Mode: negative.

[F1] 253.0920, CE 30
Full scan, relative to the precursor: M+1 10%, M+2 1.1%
{"ms2": [[209.154, 26], [193.071, 5, "C7H13O6- (loss of C2H4O2)"], [130.998, 20, "C4H3O5-"], [121.029, 58, "C7H5O2-"], [103.003, 40, "C3H3O4-"], [87.008, 35, "C3H3O3-"], [59.014, 100, "C2H3O2-"]]}
Result: The ion is C9H17O8-. Confidence 0.99. RT 4.0 min.
Structure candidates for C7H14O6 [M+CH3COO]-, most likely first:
  Quebrachitol, COC1C(O)C(O)C(O)C(O)C1O 0.10
  Methyl beta-galactoside, COC1OC(CO)C(O)C(O)C1O 0.04
  something else 0.86

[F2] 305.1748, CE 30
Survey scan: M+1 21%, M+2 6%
{"ms2": [[305.175, 100, "C18H25O4- precursor"], [288.167, 5], [287.164, 37, "C18H23O3- (loss of H2O)"], [250.152, 4], [249.149, 45, "C15H21O3- (loss of C3H4O)"], [243.174, 10, "C17H23O- (loss of CH2O3)"], [217.032, 4], [209.117, 5, "C12H17O3- (loss of C6H8O)"], [205.159, 5, "C14H21O-"], [189.128, 8, "C13H17O-"], [185.118, 5, "C10H17O3-"], [135.081, 55, "C9H11O-"], [125.097, 14, "C8H13O-"], [123.081, 4, "C8H11O-"], [109.065, 6, "C7H9O-"], [97.065, 6, "C6H9O-"], [71.050, 7, "C4H7O-"], [59.014, 5, "C2H3O2-"]]}
Result: The ion is C18H25O4-. Confidence 1.00. RT 4.0 min.

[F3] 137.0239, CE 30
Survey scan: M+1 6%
{"ms2": [[137.024, 90, "C7H5O3- precursor"], [93.034, 100, "C6H5O- (loss of CO2)"]]}
Result: C7H5O3-; most likely C7H6O3 as [M-H]-. No structure assigned. Confidence 0.99. RT 4.0 min.
Structure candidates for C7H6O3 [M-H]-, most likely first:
  4-Hydroxybenzoic acid, O=C(O)c1ccc(O)cc1 0.24
  Salicylic acid, O=C(O)c1ccccc1O 0.15
  3-oxocyclohexa-1,4-diene-1-carboxylic acid, O=C1C=CCC(C(=O)O)=C1 0.03
  something else 0.58

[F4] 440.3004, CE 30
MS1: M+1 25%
{"ms2": [[440.301, 100, "C24H42NO6- precursor"], [422.292, 3], [239.165, 3, "C14H23O3-"], [158.118, 2, "C8H16NO2-"], [131.091, 2], [130.087, 47, "C6H12NO2-"], [113.024, 4, "C5H5O3-"], [99.008, 3, "C4H3O3-"], [89.024, 4, "C3H5O3-"], [85.029, 2, "C4H5O2-"], [59.014, 12, "C2H3O2-"]]}
Result: C24H42NO6-; most likely C24H43NO6 as [M-H]-. No structure assigned. Likely class: Carboxylic acids and derivatives. Confidence 0.95. RT 4.0 min.

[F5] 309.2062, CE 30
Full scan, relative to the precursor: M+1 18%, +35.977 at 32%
{"ms2": [[309.206, 100, "C18H29O4- precursor"], [292.199, 6], [291.195, 46, "C18H27O3- (loss of H2O)"], [290.183, 4], [273.185, 4, "C18H25O2- (loss of 2 H2O)"], [251.164, 16, "C15H23O3- (loss of C3H6O)"], [239.164, 9, "C14H23O3- (loss of C4H6O)"], [233.154, 7, "C15H21O2- (loss of C3H8O2)"], [221.154, 8, "C14H21O2- (loss of C4H8O2)"], [211.133, 11, "C12H19O3- (loss of C6H10O)"], [209.118, 10, "C12H17O3-"], [195.138, 11, "C12H19O2-"], [185.118, 12, "C10H17O3-"], [183.138, 7, "C11H19O2-"], [171.102, 14, "C9H15O3-"], [137.097, 7, "C9H13O-"], [99.081, 4, "C6H11O-"], [97.029, 5, "C5H5O2-"]]}
Result: The ion is C18H29O4-. Confidence 1.00. RT 4.1 min.

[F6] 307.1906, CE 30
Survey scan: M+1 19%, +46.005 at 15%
{"ms2": [[307.190, 28, "C18H27O4- precursor"], [290.183, 13], [289.180, 100, "C18H25O3- (loss of H2O)"], [245.190, 11, "C17H25O- (loss of CH2O3)"], [235.133, 6, "C14H19O3- (loss of C4H8O)"], [185.118, 7, "C10H17O3-"], [121.066, 4, "C8H9O-"], [109.066, 6, "C7H9O-"]]}
Result: The ion is C18H27O4-. Confidence 1.00. RT 4.1 min.

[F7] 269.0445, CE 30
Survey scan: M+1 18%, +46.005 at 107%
{"ms2": [[269.044, 100, "C15H9O5- precursor"], [179.107, 4], [151.003, 2], [147.045, 6], [122.032, 3], [121.029, 53, "C7H5O2-"]]}
Result: The ion is C15H9O5-. Likely class: Flavonoids. Confidence 1.00. RT 4.1 min.

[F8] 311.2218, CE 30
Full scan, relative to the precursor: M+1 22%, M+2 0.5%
{"ms2": [[311.221, 100, "C18H31O4- precursor"], [293.211, 8, "C18H29O3- (loss of H2O)"], [292.199, 5], [275.200, 2, "C18H27O2- (loss of 2 H2O)"], [267.196, 2, "C16H27O3- (loss of C2H4O)"], [253.180, 2, "C15H25O3- (loss of C3H6O)"], [252.168, 3], [235.169, 2, "C15H23O2- (loss of C3H8O2)"], [223.133, 2, "C13H19O3- (loss of C5H12O)"], [211.133, 3, "C12H19O3-"], [195.138, 2, "C12H19O2-"], [185.118, 7, "C10H17O3-"], [183.138, 3, "C11H19O2-"], [172.106, 2], [171.102, 9, "C9H15O3-"], [121.102, 3, "C9H13-"], [107.086, 2, "C8H11-"], [69.034, 2, "C4H5O-"]]}
Result: The ion is C18H31O4-. Confidence 1.00. RT 4.1 min.

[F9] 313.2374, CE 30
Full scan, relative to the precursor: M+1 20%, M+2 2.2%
{"ms2": [[313.237, 100, "C18H33O4- precursor"], [311.224, 1], [296.229, 1], [295.227, 5, "C18H31O3- (loss of H2O)"], [295.096, 1], [294.213, 1], [277.217, 1, "C18H29O2- (loss of 2 H2O)"], [256.199, 1], [255.196, 6, "C15H27O3- (loss of C3H6O)"], [237.186, 1, "C15H25O2- (loss of C3H8O2)"], [186.121, 1], [185.118, 6, "C10H17O3-"], [183.139, 1, "C11H19O2-"], [171.102, 1, "C9H15O3-"]]}
Result: The ion is C18H33O4-. Likely class: Fatty Acyls. Confidence 1.00. RT 4.1 min.

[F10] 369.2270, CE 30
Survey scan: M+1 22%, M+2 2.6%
{"ms2": [[369.230, 32, "C20H33O6- precursor"], [327.217, 14, "C18H31O5- (loss of C2H2O)"], [310.209, 13], [309.206, 100, "C18H29O4- (loss of C2H4O2)"], [292.197, 6], [291.196, 53, "C18H27O3- (loss of C2H6O3)"], [273.184, 6], [251.164, 72, "C15H23O3-"], [233.154, 16, "C15H21O2-"], [223.170, 25, "C14H23O2-"], [221.154, 6, "C14H21O2-"], [209.154, 25, "C13H21O2-"], [197.118, 14, "C11H17O3-"], [171.102, 10, "C9H15O3-"], [98.956, 7], [96.960, 9], [74.025, 24], [59.014, 66, "C2H3O2-"]]}
Result: The ion is C20H33O6-. Confidence 1.00. RT 4.1 min.

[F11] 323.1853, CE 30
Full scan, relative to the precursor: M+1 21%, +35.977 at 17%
{"ms2": [[323.185, 61, "C18H27O5- precursor"], [306.176, 10], [305.175, 100, "C18H25O4- (loss of H2O)"], [291.159, 11, "C17H23O4- (loss of CH4O)"], [287.164, 18, "C18H23O3- (loss of 2 H2O)"], [279.196, 11, "C17H27O3- (loss of CO2)"], [261.185, 9, "C17H25O2- (loss of CH2O3)"], [225.112, 14, "C12H17O4- (loss of C6H10O)"], [209.117, 73, "C12H17O3-"], [207.102, 8, "C12H15O3-"], [197.117, 8, "C11H17O3-"], [185.117, 12, "C10H17O3-"], [165.128, 15, "C11H17O-"], [153.091, 13, "C9H13O2-"], [135.081, 10, "C9H11O-"], [125.097, 18, "C8H13O-"], [96.960, 9], [59.014, 8, "C2H3O2-"]]}
Result: The ion is C18H27O5-. Confidence 1.00. RT 4.1 min.

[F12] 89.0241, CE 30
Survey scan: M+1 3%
{"ms2": [[89.024, 100, "C3H5O3- precursor"], [87.009, 1], [71.014, 1, "C3H3O2- (loss of H2O)"], [60.993, 1, "CHO3- (loss of C2H4)"], [43.019, 18, "C2H3O- (loss of CH2O2)"], [41.003, 2, "C2HO- (loss of CH4O2)"]]}
Result: The ion is C3H5O3-. May be an in-source fragment. Confidence 1.00. RT 4.1 min.

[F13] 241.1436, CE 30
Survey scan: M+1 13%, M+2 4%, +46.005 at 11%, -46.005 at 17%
{"ms2": [[241.145, 15, "C13H21O4- precursor"], [209.117, 5, "C12H17O3- (loss of CH4O)"], [198.149, 30], [197.154, 21, "C12H21O2- (loss of CO2)"], [196.142, 11], [170.155, 4], [166.131, 8], [165.128, 100, "C11H17O- (loss of C2H4O3)"], [151.112, 31, "C10H15O- (loss of C3H6O3)"], [137.024, 5], [111.081, 7, "C7H11O-"], [97.065, 9, "C6H9O-"], [59.014, 7, "C2H3O2-"]]}
Result: The ion is C13H21O4-. Confidence 1.00. RT 4.1 min.

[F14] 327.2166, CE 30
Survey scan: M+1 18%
{"ms2": [[327.216, 100, "C18H31O5- precursor"], [309.206, 6, "C18H29O4- (loss of H2O)"], [291.195, 3, "C18H27O3- (loss of 2 H2O)"], [251.164, 3, "C15H23O3- (loss of C3H8O2)"], [229.144, 5, "C12H21O4- (loss of C6H10O)"], [217.107, 3, "C10H17O5-"], [211.133, 3, "C12H19O3-"], [201.113, 2, "C10H17O4-"], [199.133, 2, "C11H19O3-"], [197.118, 3, "C11H17O3-"], [185.118, 3, "C10H17O3-"], [171.102, 6, "C9H15O3-"], [155.107, 2, "C9H15O2-"], [153.092, 4, "C9H13O2-"], [130.087, 2], [125.097, 2, "C8H13O-"], [85.029, 3, "C4H5O2-"], [59.014, 2, "C2H3O2-"]]}
Result: The ion is C18H31O5-. Likely class: Fatty Acyls. Confidence 1.00. RT 4.1 min.

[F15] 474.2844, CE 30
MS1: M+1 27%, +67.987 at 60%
{"ms2": [[474.284, 100, "C27H40NO6- precursor"], [456.274, 5, "C27H38NO5- (loss of H2O)"], [430.258, 2, "C25H36NO5- (loss of C2H4O)"], [171.006, 4], [165.074, 2], [165.055, 8, "C9H9O3-"], [164.071, 39, "C9H10NO2-"], [152.996, 2], [147.045, 8, "C9H7O2-"], [91.055, 6, "C7H7-"], [78.959, 5], [59.014, 5, "C2H3O2-"]]}
Result: C27H40NO6-; most likely C27H41NO6 as [M-H]-. No structure assigned. Likely class: Carboxylic acids and derivatives. Confidence 0.97. RT 4.1 min.

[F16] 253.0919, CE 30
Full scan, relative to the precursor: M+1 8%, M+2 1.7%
{"ms2": [[235.169, 5], [209.154, 6], [193.071, 6, "C7H13O6- (loss of C2H4O2)"], [130.998, 20, "C4H3O5-"], [121.029, 56, "C7H5O2-"], [103.003, 38, "C3H3O4-"], [87.008, 35, "C3H3O3-"], [59.014, 100, "C2H3O2-"]]}
Result: The ion is C9H17O8-. Confidence 0.99. RT 4.1 min.
Structure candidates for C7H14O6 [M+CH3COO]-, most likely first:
  Quebrachitol, COC1C(O)C(O)C(O)C(O)C1O 0.10
  Methyl beta-galactoside, COC1OC(CO)C(O)C(O)C1O 0.04
  something else 0.86

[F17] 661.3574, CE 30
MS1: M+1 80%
{"ms2": [[661.357, 100, "C36H53O11- precursor"], [643.347, 1, "C36H51O10- (loss of H2O)"], [486.329, 1], [485.326, 8, "C30H45O5-"], [484.230, 4, "C24H36O10-•"], [437.305, 1, "C29H41O3-"], [331.081, 2, "C17H15O7-"], [329.065, 3, "C17H13O7-"], [314.042, 1, "C16H10O7-•"], [287.092, 2, "C16H15O5-"], [175.024, 1, "C6H7O6-"], [157.014, 2, "C6H5O5-"], [116.011, 2], [113.024, 9, "C5H5O3-"], [99.008, 1, "C4H3O3-"], [85.029, 6, "C4H5O2-"], [75.009, 6, "C2H3O3-"], [71.014, 1, "C3H3O2-"]]}
Result: C36H53O11-; most likely C36H54O11 as [M-H]-. No structure assigned. Confidence 0.99. RT 4.1 min.

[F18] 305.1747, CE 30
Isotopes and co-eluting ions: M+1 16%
{"ms2": [[305.175, 100, "C18H25O4- precursor"], [288.168, 9], [287.164, 67, "C18H23O3- (loss of H2O)"], [261.185, 3, "C17H25O2- (loss of CO2)"], [249.149, 18, "C15H21O3- (loss of C3H4O)"], [243.175, 11, "C17H23O- (loss of CH2O3)"], [233.118, 8, "C14H17O3- (loss of C4H8O)"], [205.159, 7, "C14H21O-"], [189.128, 11, "C13H17O-"], [165.091, 9, "C10H13O2-"], [136.053, 3], [135.081, 5, "C9H11O-"], [109.066, 6, "C7H9O-"], [95.050, 8, "C6H7O-"], [71.050, 16, "C4H7O-"], [59.014, 3, "C2H3O2-"]]}
Result: The ion is C18H25O4-. Confidence 1.00. RT 4.1 min.

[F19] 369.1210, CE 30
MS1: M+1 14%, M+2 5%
{"ms2": [[369.121, 100, "C14H25O9S- precursor"], [327.217, 1], [311.222, 1], [309.206, 4], [291.195, 1], [280.145, 1], [251.164, 1], [241.001, 1, "C6H9O8S-"], [197.117, 1, "C11H17O3-"], [96.960, 12, "HO4S-"], [85.029, 1, "C4H5O2-"], [74.024, 1], [59.014, 3, "C2H3O2-"]]}
Result: C14H25O9S-; most likely C14H26O9S as [M-H]-. No structure assigned. Confidence 0.97. RT 4.1 min.
Structure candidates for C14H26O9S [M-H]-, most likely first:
  C=CC(CCCCC)OC1OC(CO)C(O)C(OS(=O)(=O)O)C1O (in silico) 0.09
  C=CC(CCCCC)OC1OC(COS(=O)(=O)O)C(O)C(O)C1O 0.06
  C=CCCCCCCOC1OC(COS(=O)(=O)O)C(O)C(O)C1O 0.04
  C=CC(CCCCC)OC1OC(CO)C(O)C(O)C1OS(=O)(=O)O (in silico) 0.03
  something else 0.78

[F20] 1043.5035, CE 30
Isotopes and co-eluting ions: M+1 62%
{"ms2": [[1000.515, 28], [999.512, 100, "C50H79O20- (loss of CO2)"], [111.060, 5]]}
Result: C51H79O22-; most likely C51H80O22 as [M-H]-. No structure assigned. Likely class: Prenol lipids. Confidence 0.99. RT 4.2 min.

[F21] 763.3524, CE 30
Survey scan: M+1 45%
{"ms2": [[720.365, 20], [719.362, 80, "C38H55O13- (loss of CO2)"], [439.319, 5, "C29H43O3-"], [235.045, 48, "C8H11O8-"], [175.024, 14, "C6H7O6-"], [133.014, 12, "C4H5O5-"], [131.034, 4, "C5H7O4-"], [113.024, 100, "C5H5O3-"], [95.014, 8, "C5H3O2-"], [89.024, 5, "C3H5O3-"], [85.029, 21, "C4H5O2-"]]}
Result: C39H55O15-; most likely C39H56O15 as [M-H]-. No structure assigned. Confidence 0.95. RT 4.2 min.

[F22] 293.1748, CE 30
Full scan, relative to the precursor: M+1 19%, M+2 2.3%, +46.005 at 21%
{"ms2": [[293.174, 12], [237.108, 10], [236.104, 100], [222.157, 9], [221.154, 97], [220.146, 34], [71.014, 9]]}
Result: Unassigned. RT 4.2 min.

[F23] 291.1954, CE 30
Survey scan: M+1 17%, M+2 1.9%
{"ms2": [[291.195, 100, "C18H27O3- precursor"], [274.188, 2], [273.185, 17, "C18H25O2- (loss of H2O)"], [263.201, 3], [247.206, 4, "C17H27O- (loss of CO2)"], [235.170, 2, "C15H23O2- (loss of C3H4O)"], [233.154, 11, "C15H21O2- (loss of C3H6O)"], [229.195, 7, "C17H25- (loss of CH2O3)"], [219.137, 2, "C14H19O2- (loss of C4H8O)"], [207.139, 2, "C13H19O2- (loss of C5H8O)"], [189.164, 2, "C14H21-"], [175.149, 2, "C13H19-"], [171.102, 3], [121.102, 2, "C9H13-"], [119.086, 3, "C9H11-"], [97.066, 5, "C6H9O-"], [71.050, 12, "C4H7O-"], [59.014, 5, "C2H3O2-"]]}
Result: Level 3: related to FA 20:4;O, with -C2H4 (-28.0313 Da). (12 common, 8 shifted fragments) Formula C18H28O3, [M-H]-. The scaffold is a hypothesis. RT 4.2 min.

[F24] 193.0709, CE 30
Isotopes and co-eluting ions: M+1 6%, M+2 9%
{"ms2": [[193.071, 70, "C7H13O6- precursor"], [161.045, 100, "C6H9O5- (loss of CH4O)"], [155.034, 10], [141.019, 17, "C6H5O4- (loss of CH8O2)"], [125.024, 18, "C6H5O3- (loss of CH8O3)"], [113.024, 10, "C5H5O3- (loss of C2H8O3)"], [101.024, 60, "C4H5O3- (loss of C3H8O3)"], [99.008, 25, "C4H3O3- (loss of C3H10O3)"], [97.029, 16, "C5H5O2- (loss of C2H8O4)"], [87.008, 25, "C3H3O3-"], [85.029, 36, "C4H5O2-"], [83.014, 12, "C4H3O2-"], [81.034, 6, "C5H5O-"], [73.029, 38, "C3H5O2-"], [71.014, 16, "C3H3O2-"], [69.034, 8, "C4H5O-"], [59.014, 30, "C2H3O2-"], [44.998, 8]]}
Result: Level 3: C7H14O6 | [M-H]- | Quebrachitol or isomer | COC1C(O)C(O)C(O)C(O)C1O Isomers are not excluded. Class: Organic oxygen compounds > Organooxygen compounds. RT 4.2 min.

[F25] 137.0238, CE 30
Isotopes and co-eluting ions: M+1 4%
{"ms2": [[137.024, 88, "C7H5O3- precursor"], [93.034, 100, "C6H5O- (loss of CO2)"]]}
Result: C7H5O3-; most likely C7H6O3 as [M-H]-. No structure assigned. Confidence 0.99. RT 4.2 min.
Structure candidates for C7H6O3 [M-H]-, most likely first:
  4-Hydroxybenzoic acid, O=C(O)c1ccc(O)cc1 0.12
  Salicylic acid, O=C(O)c1ccccc1O 0.12
  3-oxocyclohexa-1,4-diene-1-carboxylic acid, O=C1C=CCC(C(=O)O)=C1 0.03
  something else 0.73

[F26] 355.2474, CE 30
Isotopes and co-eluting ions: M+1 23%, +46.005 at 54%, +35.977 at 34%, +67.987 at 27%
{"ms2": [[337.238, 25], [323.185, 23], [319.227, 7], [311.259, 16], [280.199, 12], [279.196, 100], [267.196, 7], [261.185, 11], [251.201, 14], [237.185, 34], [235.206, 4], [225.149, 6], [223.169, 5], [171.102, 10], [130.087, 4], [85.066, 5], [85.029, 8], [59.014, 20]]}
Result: Unknown. RT 4.2 min.

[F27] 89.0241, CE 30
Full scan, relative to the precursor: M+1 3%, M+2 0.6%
{"ms2": [[89.024, 100, "C3H5O3- precursor"], [71.014, 1, "C3H3O2- (loss of H2O)"], [60.993, 1, "CHO3- (loss of C2H4)"], [43.019, 18, "C2H3O- (loss of CH2O2)"], [41.003, 2, "C2HO- (loss of CH4O2)"]]}
Result: The ion is C3H5O3-. Confidence 1.00. RT 4.2 min.

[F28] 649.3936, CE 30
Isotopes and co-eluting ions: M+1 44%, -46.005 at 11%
{"ms2": [[649.392, 100, "C36H57O10- precursor"], [631.385, 1], [473.362, 1, "C30H49O4-"], [412.204, 1], [411.702, 1], [411.201, 1, "C21H31O8-"], [175.024, 1, "C6H7O6-"], [157.014, 2, "C6H5O5-"], [116.011, 1], [113.024, 9, "C5H5O3-"], [99.009, 1, "C4H3O3-"], [95.014, 1, "C5H3O2-"], [85.029, 6, "C4H5O2-"], [75.008, 7, "C2H3O3-"], [71.014, 1, "C3H3O2-"]]}
Result: The ion is C36H57O10-. Likely class: Prenol lipids. Confidence 0.98. RT 4.2 min.

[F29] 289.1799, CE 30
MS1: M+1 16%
{"ms2": [[289.180, 100, "C18H25O3- precursor"], [287.164, 2], [273.147, 1], [271.169, 3, "C18H23O2- (loss of H2O)"], [246.193, 2], [245.190, 14, "C17H25O- (loss of CO2)"], [233.154, 2, "C15H21O2- (loss of C3H4O)"], [191.143, 3, "C13H19O- (loss of C5H6O2)"], [167.108, 2, "C10H15O2-"], [163.112, 2, "C11H15O-"], [149.097, 1, "C10H13O-"], [145.065, 2, "C10H9O-"], [137.097, 1, "C9H13O-"], [123.081, 2, "C8H11O-"], [111.081, 1, "C7H11O-"], [109.066, 5, "C7H9O-"], [95.050, 2, "C6H7O-"], [59.014, 3, "C2H3O2-"]]}
Result: The ion is C18H25O3-. Confidence 1.00. RT 4.2 min.

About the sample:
Sample origin: Medicago sativa (alfalfa silage)
MS platform: Thermo Orbitrap Exploris 120
Preparation in this study: Freeze-dried silage extracted with methanol:acetonitrile:water (2:2:1) with internal standards, sonicated. Kinetex C18 UPLC, Orbitrap Exploris 120, positive and negative ESI, data-dependent MS/MS.
Material: alfalfa silage
Treatment: no inoculation (water spray control)
Method: negative mode
This injection: chromatography: Reversed phase; Phenomenex Kinetex HILIC (50 x 2.1 mm, 2.6 μm); sample source: CK Silage
Dataset: Silage-derived flavonoids reprogram rumen microbiota to improve milk fat synthesis via rumen-mammary gland axis
